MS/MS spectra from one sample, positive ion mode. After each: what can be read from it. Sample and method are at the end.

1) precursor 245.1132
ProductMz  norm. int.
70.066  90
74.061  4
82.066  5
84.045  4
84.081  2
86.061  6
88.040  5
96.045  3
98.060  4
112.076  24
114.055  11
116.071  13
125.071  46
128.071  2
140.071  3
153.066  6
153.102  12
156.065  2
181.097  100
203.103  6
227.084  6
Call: Likely formula C10H16N2O5 ([M+H]+, ion C10H17N2O5+). (p = 0.93). Eluted at 4.5 min.
Assigned peaks: 203.103 C8H15N2O4+ (C2H2O lost); 181.097 C9H13N2O2+ (CH2O2 + H2O lost); 153.102 C8H13N2O+ (C2H4O4 lost); 153.066 C7H9N2O2+ (C3H8O3 lost); 125.071 C6H9N2O+ (C4H8O4 lost); 116.071 C5H10NO2+ (C5H7NO3 lost); 114.055 C5H8NO2+ (C5H9NO3 lost); 112.076 C6H10NO+ (C4H7NO4 lost); 98.060 C5H8NO+ (C5H9NO4 lost); 88.040 C3H6NO2+ (C7H11NO3 lost); 86.061 C4H8NO+ (C6H9NO4 lost); 82.066 C5H8N+ (C5H9NO5 lost); 70.066 C4H8N+ (C6H9NO5 lost)
Chance of each structure for C10H16N2O5 [M+H]+: 0.09 CC(=O)N1CCCC1C(=O)NC(CO)C(=O)O (in silico); 0.03 Prolylglutamic acid, O=C(O)CCC(NC(=O)C1CCCN1)C(=O)O; 0.88 other

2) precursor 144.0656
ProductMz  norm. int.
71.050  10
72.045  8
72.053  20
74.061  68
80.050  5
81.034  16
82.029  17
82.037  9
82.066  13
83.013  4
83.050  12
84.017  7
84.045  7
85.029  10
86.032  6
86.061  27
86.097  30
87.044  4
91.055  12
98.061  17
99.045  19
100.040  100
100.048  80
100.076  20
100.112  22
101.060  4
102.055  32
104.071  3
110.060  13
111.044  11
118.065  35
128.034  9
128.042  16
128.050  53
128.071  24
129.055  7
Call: Ion formula C6H10NO3+; adduct and structure open. (p = 0.99). Eluted at 4.0 min.
Assigned peaks: 128.034 C5H6NO3+ (CH4 lost); 102.055 C4H8NO2+ (C2H2O lost); 101.060 C5H9O2+ (HNCO lost); 100.076 C5H10NO+ (CO2 lost); 100.040 C4H6NO2+ (C2H4O lost); 99.045 C5H7O2+ (CH3NO lost); 98.061 C5H8NO+ (CH2O2 lost); 86.061 C4H8NO+ (C2H2O2 lost); 85.029 C4H5O2+ (C2H5NO lost); 84.045 C4H6NO+ (C2H4O2 lost); 83.050 C5H7O+ (CH3NO2 lost); 82.066 C5H8N+ (CH2O3 lost); 82.029 C4H4NO+ (C2H6O2 lost); 81.034 C5H5O+ (CH5NO2 lost); 80.050 C5H6N+ (CH2O2 + H2O lost); 74.061 C3H8NO+ (C3H2O2 lost); 72.045 C3H6NO+ (C3H4O2 lost); 71.050 C4H7O+ (C2H3NO2 lost)

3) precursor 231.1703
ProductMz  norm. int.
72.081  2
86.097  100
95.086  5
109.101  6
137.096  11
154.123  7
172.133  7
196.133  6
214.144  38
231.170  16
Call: Likely formula C11H22N2O3 ([M+H]+, ion C11H23N2O3+). (p = 0.76). Eluted at 4.0 min.
Assigned peaks: 231.170 precursor; 214.144 C11H20NO3+ (NH3 lost); 196.133 C11H18NO2+ (H2O + NH3 lost); 172.133 C9H18NO2+ (C2H5NO lost); 154.123 C9H16NO+ (C2H7NO2 lost); 137.096 C9H13O+ (C2H10N2O2 lost); 109.101 C8H13+ (C3H10N2O3 lost); 95.086 C7H11+ (C4H12N2O3 lost); 86.097 C5H12N+ (C6H11NO3 lost)

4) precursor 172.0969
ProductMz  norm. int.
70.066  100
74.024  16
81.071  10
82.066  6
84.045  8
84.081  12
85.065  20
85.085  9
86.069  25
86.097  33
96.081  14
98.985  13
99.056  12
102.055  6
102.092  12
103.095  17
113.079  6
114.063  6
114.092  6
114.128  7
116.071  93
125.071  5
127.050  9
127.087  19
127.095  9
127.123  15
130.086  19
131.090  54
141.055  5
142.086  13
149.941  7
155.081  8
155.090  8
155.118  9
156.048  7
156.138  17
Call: Likely formula C8H13NO3 ([M+H]+, ion C8H14NO3+). (p = 0.97). Eluted at 4.7 min.
Assigned peaks: 142.086 C7H12NO2+ (CH2O lost); 141.055 C7H9O3+ (CH5N lost); 130.086 C6H12NO2+ (C2H2O lost); 116.071 C5H10NO2+ (C3H4O lost); 114.092 C6H12NO+ (C2H2O2 lost); 102.092 C5H12NO+ (C3H2O2 lost); 102.055 C4H8NO2+ (C4H6O lost); 96.081 C6H10N+ (C2H4O3 lost); 86.097 C5H12N+ (C3H2O3 lost); 85.065 C5H9O+ (C3H5NO2 lost); 84.081 C5H10N+ (C3H4O3 lost); 84.045 C4H6NO+ (C4H8O2 lost); 82.066 C5H8N+ (C3H6O3 lost); 81.071 C6H9+ (C2H5NO3 lost); 74.024 C2H4NO2+ (C6H10O lost); 70.066 C4H8N+ (C4H6O3 lost)

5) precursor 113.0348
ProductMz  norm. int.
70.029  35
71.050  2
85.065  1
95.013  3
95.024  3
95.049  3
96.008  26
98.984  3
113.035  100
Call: Likely formula C4H4N2O2 ([M+H]+, ion C4H5N2O2+). Class: Diazines. (p = 0.99). Eluted at 4.6 min.
Assigned peaks: 113.035 precursor; 96.008 C4H2NO2+ (NH3 lost); 95.024 C4H3N2O+ (H2O lost); 70.029 C3H4NO+ (HNCO lost)
Chance of each structure for C4H4N2O2 [M+H]+: 0.39 Uracil, O=c1cc[nH]c(=O)[nH]1; 0.61 other

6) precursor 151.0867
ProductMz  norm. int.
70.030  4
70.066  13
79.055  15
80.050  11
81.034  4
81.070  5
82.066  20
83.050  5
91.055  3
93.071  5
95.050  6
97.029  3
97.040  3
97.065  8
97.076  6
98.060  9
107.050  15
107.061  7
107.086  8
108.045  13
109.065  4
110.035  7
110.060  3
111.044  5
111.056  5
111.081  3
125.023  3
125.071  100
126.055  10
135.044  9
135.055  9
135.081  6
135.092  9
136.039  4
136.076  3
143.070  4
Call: Ion formula C8H11N2O+; adduct and structure open. (p = 0.91). Eluted at 4.8 min.
Assigned peaks: 135.055 C7H7N2O+ (CH4 lost); 125.071 C6H9N2O+ (C2H2 lost); 111.056 C5H7N2O+ (C3H4 lost); 108.045 C6H6NO+ (C2H5N lost); 107.061 C6H7N2+ (C2H4O lost); 107.050 C7H7O+ (CH4N2 lost); 98.060 C5H8NO+ (C3H3N lost); 97.076 C5H9N2+ (C3H2O lost); 97.065 C6H9O+ (C2H2N2 lost); 95.050 C6H7O+ (C2H4N2 lost); 93.071 C7H9+ (CH2N2O lost); 83.050 C5H7O+ (C3H4N2 lost); 82.066 C5H8N+ (C3H3NO lost); 81.070 C6H9+ (C2H2N2O lost); 81.034 C5H5O+ (C3H6N2 lost); 80.050 C5H6N+ (C3H5NO lost); 79.055 C6H7+ (C2H4N2O lost); 70.066 C4H8N+ (C4H3NO lost); 70.030 C3H4NO+ (C5H7N lost)

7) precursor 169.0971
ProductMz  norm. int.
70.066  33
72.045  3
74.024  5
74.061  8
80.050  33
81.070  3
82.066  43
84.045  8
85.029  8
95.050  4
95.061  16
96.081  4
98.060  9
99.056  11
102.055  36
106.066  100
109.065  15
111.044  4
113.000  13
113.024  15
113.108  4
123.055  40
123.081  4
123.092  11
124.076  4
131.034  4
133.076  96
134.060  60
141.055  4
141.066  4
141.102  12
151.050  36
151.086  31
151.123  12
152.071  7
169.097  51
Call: Ion formula C8H13N2O2+; adduct and structure open. (p = 1.00). Eluted at 4.7 min.
Assigned peaks: 169.097 precursor; 152.071 C8H10NO2+ (NH3 lost); 151.086 C8H11N2O+ (H2O lost); 141.102 C7H13N2O+ (CO lost); 134.060 C8H8NO+ (H2O + NH3 lost); 133.076 C8H9N2+ (2 H2O lost); 123.092 C7H11N2+ (CH2O2 lost); 123.055 C6H7N2O+ (C2H6O lost); 109.065 C7H9O+ (CH4N2O lost); 106.066 C7H8N+ (CH5NO2 lost); 102.055 C4H8NO2+ (C4H5N lost); 99.056 C4H7N2O+ (C4H6O lost); 98.060 C5H8NO+ (C3H5NO lost); 96.081 C6H10N+ (C2H3NO2 lost); 95.061 C5H7N2+ (C3H6O2 lost); 85.029 C4H5O2+ (C4H8N2 lost); 84.045 C4H6NO+ (C4H7NO lost); 82.066 C5H8N+ (C3H5NO2 lost); 80.050 C5H6N+ (C3H7NO2 lost); 74.061 C3H8NO+ (C5H5NO lost); 74.024 C2H4NO2+ (C6H9N lost); 70.066 C4H8N+ (C4H5NO2 lost)

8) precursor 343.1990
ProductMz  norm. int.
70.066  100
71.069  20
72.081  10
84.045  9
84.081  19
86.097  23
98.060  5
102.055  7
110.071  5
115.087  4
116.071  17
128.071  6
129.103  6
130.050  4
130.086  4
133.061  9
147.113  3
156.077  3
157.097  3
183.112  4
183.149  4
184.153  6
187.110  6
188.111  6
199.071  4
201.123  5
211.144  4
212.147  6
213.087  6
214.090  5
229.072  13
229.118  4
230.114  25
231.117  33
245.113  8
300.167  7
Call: Likely formula C15H26N4O5 ([M+H]+, ion C15H27N4O5+). (p = 0.97). Eluted at 4.4 min.
Assigned peaks: 245.113 C10H17N2O5+ (C5H10N2 lost); 230.114 C9H16N3O4+ (C6H11NO lost); 229.118 C10H17N2O4+ (C5H10N2O lost); 213.087 C9H13N2O4+ (C6H14N2O lost); 201.123 C9H17N2O3+ (C6H10N2O2 lost); 183.149 C10H19N2O+ (C5H8N2O4 lost); 133.061 C4H9N2O3+; 129.103 C6H13N2O+; 128.071 C6H10NO2+; 116.071 C5H10NO2+; 110.071 C5H8N3+; 102.055 C4H8NO2+; 98.060 C5H8NO+; 86.097 C5H12N+; 84.081 C5H10N+; 84.045 C4H6NO+; 72.081 C4H10N+; 70.066 C4H8N+

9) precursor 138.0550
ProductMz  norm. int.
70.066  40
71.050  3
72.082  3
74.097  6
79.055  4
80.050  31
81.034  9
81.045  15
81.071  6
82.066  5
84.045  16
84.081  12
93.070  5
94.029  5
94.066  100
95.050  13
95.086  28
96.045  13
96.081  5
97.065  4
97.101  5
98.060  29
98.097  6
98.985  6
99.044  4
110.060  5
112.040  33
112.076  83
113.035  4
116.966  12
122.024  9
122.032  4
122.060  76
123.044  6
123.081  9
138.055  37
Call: Ion formula C7H8NO2+; adduct and structure open. (p = 0.93). Eluted at 4.6 min.
Assigned peaks: 138.055 precursor; 122.024 C6H4NO2+ (CH4 lost); 112.040 C5H6NO2+ (C2H2 lost); 110.060 C6H8NO+ (CO lost); 96.045 C5H6NO+ (C2H2O lost); 95.050 C6H7O+ (HNCO lost); 94.066 C6H8N+ (CO2 lost); 94.029 C5H4NO+ (C2H4O lost); 84.045 C4H6NO+ (C3H2O lost); 82.066 C5H8N+ (C2O2 lost); 81.034 C5H5O+ (C2H3NO lost); 80.050 C5H6N+ (C2H2O2 lost); 79.055 C6H7+ (CHNO2 lost)

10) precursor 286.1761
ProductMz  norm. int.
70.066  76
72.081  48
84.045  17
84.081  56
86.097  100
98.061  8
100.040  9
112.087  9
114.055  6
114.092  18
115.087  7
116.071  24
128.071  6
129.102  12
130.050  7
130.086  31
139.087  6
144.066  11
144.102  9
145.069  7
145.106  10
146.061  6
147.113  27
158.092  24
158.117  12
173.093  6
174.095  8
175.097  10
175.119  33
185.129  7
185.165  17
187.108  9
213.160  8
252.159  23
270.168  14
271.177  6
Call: Likely formula C13H23N3O4 ([M+H]+, ion C13H24N3O4+). (p = 0.95). Eluted at 4.3 min.
Assigned peaks: 213.160 C11H21N2O2+ (C2H3NO2 lost); 187.108 C8H15N2O3+ (C5H9NO lost); 185.165 C10H21N2O+ (C3H3NO3 lost); 185.129 C9H17N2O2+ (C4H7NO2 lost); 175.097 C8H15O4+ (C5H9N3 lost); 173.093 C7H13N2O3+ (C6H11NO lost); 158.117 C8H16NO2+ (C5H8N2O2 lost); 158.092 C6H12N3O2+ (C7H12O2 lost); 147.113 C6H15N2O2+ (C7H9NO2 lost); 146.061 C9H8NO+ (C4H16N2O3 lost); 144.102 C7H14NO2+ (C6H10N2O2 lost); 144.066 C6H10NO3+ (C7H14N2O lost); 139.087 C7H11N2O+ (C6H13NO3 lost); 130.086 C6H12NO2+ (C7H12N2O2 lost); 130.050 C5H8NO3+ (C8H16N2O lost); 129.102 C6H13N2O+ (C7H11NO3 lost); 128.071 C6H10NO2+ (C7H14N2O2 lost); 116.071 C5H10NO2+ (C8H14N2O2 lost); 115.087 C5H11N2O+ (C8H13NO3 lost); 114.092 C6H12NO+ (C7H12N2O3 lost); 114.055 C5H8NO2+ (C8H16N2O2 lost); 112.087 C5H10N3+ (C8H14O4 lost); 100.040 C4H6NO2+ (C9H18N2O2 lost); 98.061 C5H8NO+ (C8H16N2O3 lost); 86.097 C5H12N+; 84.081 C5H10N+; 84.045 C4H6NO+; 72.081 C4H10N+; 70.066 C4H8N+

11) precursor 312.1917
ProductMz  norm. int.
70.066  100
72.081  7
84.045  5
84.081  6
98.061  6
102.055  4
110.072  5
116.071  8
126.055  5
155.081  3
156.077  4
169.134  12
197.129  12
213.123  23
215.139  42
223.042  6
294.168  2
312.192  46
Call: Likely formula C15H25N3O4 ([M+H]+, ion C15H26N3O4+). (p = 0.98). Eluted at 4.7 min.
Assigned peaks: 312.192 precursor; 215.139 C10H19N2O3+ (C5H7NO lost); 213.123 C10H17N2O3+ (C5H9NO lost); 197.129 C10H17N2O2+ (C5H9NO2 lost); 169.134 C9H17N2O+ (C6H9NO3 lost); 126.055 C6H8NO2+ (C9H18N2O2 lost); 116.071 C5H10NO2+ (C10H16N2O2 lost); 110.072 C5H8N3+; 98.061 C5H8NO+; 84.081 C5H10N+; 84.045 C4H6NO+; 72.081 C4H10N+; 70.066 C4H8N+
Chance of each structure for C15H25N3O4 [M+H]+: 0.39 Pro-Pro-Val, CC(C)C(NC(=O)C1CCCN1C(=O)C1CCCN1)C(=O)O; 0.11 Val-pro-pro, CC(C)C(N)C(=O)N1CCCC1C(=O)N1CCCC1C(=O)O; 0.07 Pro-Val-Pro, CC(C)C(NC(=O)C1CCCN1)C(=O)N1CCCC1C(=O)O; 0.43 other

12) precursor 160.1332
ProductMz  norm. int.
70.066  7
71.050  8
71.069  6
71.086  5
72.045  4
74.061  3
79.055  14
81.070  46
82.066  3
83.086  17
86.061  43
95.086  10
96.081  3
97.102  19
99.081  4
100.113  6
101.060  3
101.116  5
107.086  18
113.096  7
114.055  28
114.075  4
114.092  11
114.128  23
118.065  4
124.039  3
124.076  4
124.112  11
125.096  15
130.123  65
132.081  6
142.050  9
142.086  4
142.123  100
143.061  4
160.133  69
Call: Ion formula C8H18NO2+; adduct and structure open. (p = 1.00). Eluted at 4.9 min.
Assigned peaks: 160.133 precursor; 142.123 C8H16NO+ (H2O lost); 130.123 C7H16NO+ (CH2O lost); 125.096 C8H13O+ (H2O + NH3 lost); 124.112 C8H14N+ (2 H2O lost); 114.128 C7H16N+ (CH2O2 lost); 114.092 C6H12NO+ (C2H6O lost); 113.096 C7H13O+ (CH5NO lost); 107.086 C8H11+ (2 H2O + NH3 lost); 100.113 C6H14N+ (C2H4O2 lost); 99.081 C6H11O+ (C2H7NO lost); 97.102 C7H13+ (CH5NO2 lost); 95.086 C7H11+ (CH7NO2 lost); 86.061 C4H8NO+ (C4H10O lost); 83.086 C6H11+ (C2H7NO2 lost); 81.070 C6H9+ (C2H9NO2 lost); 79.055 C6H7+ (C2H11NO2 lost); 71.086 C5H11+ (C3H7NO2 lost); 71.050 C4H7O+ (C4H11NO lost); 70.066 C4H8N+ (C4H10O2 lost)

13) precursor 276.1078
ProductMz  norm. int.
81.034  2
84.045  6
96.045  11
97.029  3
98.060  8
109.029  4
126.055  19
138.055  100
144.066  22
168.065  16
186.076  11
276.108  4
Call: Ion formula C11H18NO7+; adduct and structure open. Class: Organooxygen compounds. (p = 1.00). Eluted at 4.7 min.
Assigned peaks: 276.108 precursor; 186.076 C8H12NO4+ (C3H6O3 lost); 168.065 C8H10NO3+ (C3H8O4 lost); 144.066 C6H10NO3+ (C5H8O4 lost); 138.055 C7H8NO2+ (C4H10O5 lost); 126.055 C6H8NO2+ (C5H10O5 lost); 98.060 C5H8NO+ (C6H10O6 lost); 96.045 C5H6NO+ (C6H12O6 lost); 84.045 C4H6NO+ (C7H12O6 lost)

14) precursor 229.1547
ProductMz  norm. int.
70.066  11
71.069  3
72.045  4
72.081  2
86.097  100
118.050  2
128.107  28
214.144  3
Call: Likely formula C11H20N2O3 ([M+H]+, ion C11H21N2O3+). (p = 0.92). Eluted at 4.4 min.
Assigned peaks: 128.107 C7H14NO+ (C4H7NO2 lost); 86.097 C5H12N+ (C6H9NO3 lost); 72.045 C3H6NO+ (C8H15NO2 lost); 70.066 C4H8N+ (C7H13NO3 lost)

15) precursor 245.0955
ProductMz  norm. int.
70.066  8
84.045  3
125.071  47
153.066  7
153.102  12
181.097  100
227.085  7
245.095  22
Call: Likely formula C10H16N2O3S ([M+H]+, ion C10H17N2O3S+). (p = 0.95). Eluted at 4.2 min.
Assigned peaks: 245.095 precursor; 227.085 C10H15N2O2S+ (H2O lost); 181.097 C9H13N2O2+ (CH4OS lost); 153.102 C8H13N2O+ (C2H4O2S lost); 153.066 C7H9N2O2+ (C3H8OS lost); 125.071 C6H9N2O+ (C4H8O2S lost); 70.066 C4H8N+ (C6H9NO3S lost)
Chance of each structure for C10H16N2O3S [M+H]+: 0.49 Cyclo(L-Pro-OMet), C[S+]([O-])CCC1NC(=O)C2CCCN2C1=O; 0.51 other

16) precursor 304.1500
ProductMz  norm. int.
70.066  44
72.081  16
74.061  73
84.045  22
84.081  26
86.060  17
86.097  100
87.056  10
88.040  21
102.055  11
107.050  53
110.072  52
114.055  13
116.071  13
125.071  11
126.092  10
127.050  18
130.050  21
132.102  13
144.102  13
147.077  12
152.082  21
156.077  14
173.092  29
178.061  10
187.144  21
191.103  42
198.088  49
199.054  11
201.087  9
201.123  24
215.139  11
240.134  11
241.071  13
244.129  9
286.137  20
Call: Likely formula C12H21N3O6 ([M+H]+, ion C12H22N3O6+). (p = 0.97). Eluted at 4.3 min.
Assigned peaks: 244.129 C10H18N3O4+ (C2H4O2 lost); 240.134 C11H18N3O3+ (CH2O2 + H2O lost); 215.139 C10H19N2O3+ (C2H3NO3 lost); 201.123 C9H17N2O3+ (C3H5NO3 lost); 201.087 C8H13N2O4+ (C4H9NO2 lost); 198.088 C8H12N3O3+ (C4H10O3 lost); 191.103 C7H15N2O4+ (C5H7NO2 lost); 187.144 C9H19N2O2+ (C3H3NO4 lost); 173.092 C7H13N2O3+ (C5H9NO3 lost); 156.077 C6H10N3O2+ (C6H12O4 lost); 152.082 C7H10N3O+ (C5H12O5 lost); 147.077 C5H11N2O3+ (C7H11NO3 lost); 144.102 C7H14NO2+ (C5H8N2O4 lost); 132.102 C6H14NO2+ (C6H8N2O4 lost); 130.050 C5H8NO3+ (C7H14N2O3 lost); 127.050 C5H7N2O2+ (C7H15NO4 lost); 126.092 C7H12NO+ (C5H10N2O5 lost); 125.071 C6H9N2O+ (C6H13NO5 lost); 116.071 C5H10NO2+ (C7H12N2O4 lost); 114.055 C5H8NO2+ (C7H14N2O4 lost); 110.072 C5H8N3+ (C7H14O6 lost); 107.050 C7H7O+ (C5H15N3O5 lost); 102.055 C4H8NO2+; 88.040 C3H6NO2+; 87.056 C3H7N2O+; 86.097 C5H12N+; 86.060 C4H8NO+; 84.081 C5H10N+; 84.045 C4H6NO+; 74.061 C3H8NO+; 72.081 C4H10N+; 70.066 C4H8N+

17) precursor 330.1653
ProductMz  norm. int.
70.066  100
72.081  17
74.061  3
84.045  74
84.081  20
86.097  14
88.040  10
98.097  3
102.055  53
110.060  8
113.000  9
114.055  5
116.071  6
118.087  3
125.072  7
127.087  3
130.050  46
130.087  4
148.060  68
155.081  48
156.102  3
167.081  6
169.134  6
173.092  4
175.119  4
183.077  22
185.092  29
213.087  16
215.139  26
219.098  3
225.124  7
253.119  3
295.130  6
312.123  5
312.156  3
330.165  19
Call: Likely formula C14H23N3O6 ([M+H]+, ion C14H24N3O6+). (p = 0.92). Eluted at 4.2 min.
Assigned peaks: 330.165 precursor; 295.130 C14H19N2O5+ (H2O + NH3 lost); 225.124 C11H17N2O3+ (C3H7NO3 lost); 215.139 C10H19N2O3+ (C4H5NO3 lost); 213.087 C9H13N2O4+ (C5H11NO2 lost); 185.092 C8H13N2O3+ (C6H11NO3 lost); 183.077 C8H11N2O3+ (C6H13NO3 lost); 169.134 C9H17N2O+ (C5H7NO5 lost); 155.081 C7H11N2O2+ (C7H13NO4 lost); 148.060 C5H10NO4+ (C9H14N2O2 lost); 130.087 C6H12NO2+; 130.050 C5H8NO3+; 125.072 C6H9N2O+; 116.071 C5H10NO2+; 114.055 C5H8NO2+; 110.060 C6H8NO+; 102.055 C4H8NO2+; 88.040 C3H6NO2+; 86.097 C5H12N+; 84.081 C5H10N+; 84.045 C4H6NO+; 72.081 C4H10N+; 70.066 C4H8N+

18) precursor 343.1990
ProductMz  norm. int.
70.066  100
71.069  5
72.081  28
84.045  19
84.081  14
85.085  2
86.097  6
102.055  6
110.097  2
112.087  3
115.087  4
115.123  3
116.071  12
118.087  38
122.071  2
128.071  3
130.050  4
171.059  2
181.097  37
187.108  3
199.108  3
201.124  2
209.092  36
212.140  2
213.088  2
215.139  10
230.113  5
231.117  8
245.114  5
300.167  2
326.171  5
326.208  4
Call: Likely formula C15H26N4O5 ([M+H]+, ion C15H27N4O5+). (p = 0.96). Eluted at 3.9 min.
Assigned peaks: 326.171 C15H24N3O5+ (NH3 lost); 245.114 C10H17N2O5+ (C5H10N2 lost); 215.139 C10H19N2O3+ (C5H8N2O2 lost); 209.092 C10H13N2O3+ (C5H14N2O2 lost); 181.097 C9H13N2O2+ (C6H14N2O3 lost); 118.087 C5H12NO2+; 116.071 C5H10NO2+; 115.087 C5H11N2O+; 102.055 C4H8NO2+; 86.097 C5H12N+; 84.081 C5H10N+; 84.045 C4H6NO+; 72.081 C4H10N+; 70.066 C4H8N+

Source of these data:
Source given for the study: Streptomyces
Mass spectrometer: Q Exactive
Study design: Streptomyces species, including clavulanic acid producers, were grown on solid media and extracted with methanol (M) or PBS. Extracts were compared by untargeted LC-MS/MS to link metabolites to biosynthetic gene clusters. Runs include overexpression and knockout strains versus wild type, several media, environmental samples, media controls and blanks.
Sample: genotype: wild type; medium: SY; extract: methanol
Study: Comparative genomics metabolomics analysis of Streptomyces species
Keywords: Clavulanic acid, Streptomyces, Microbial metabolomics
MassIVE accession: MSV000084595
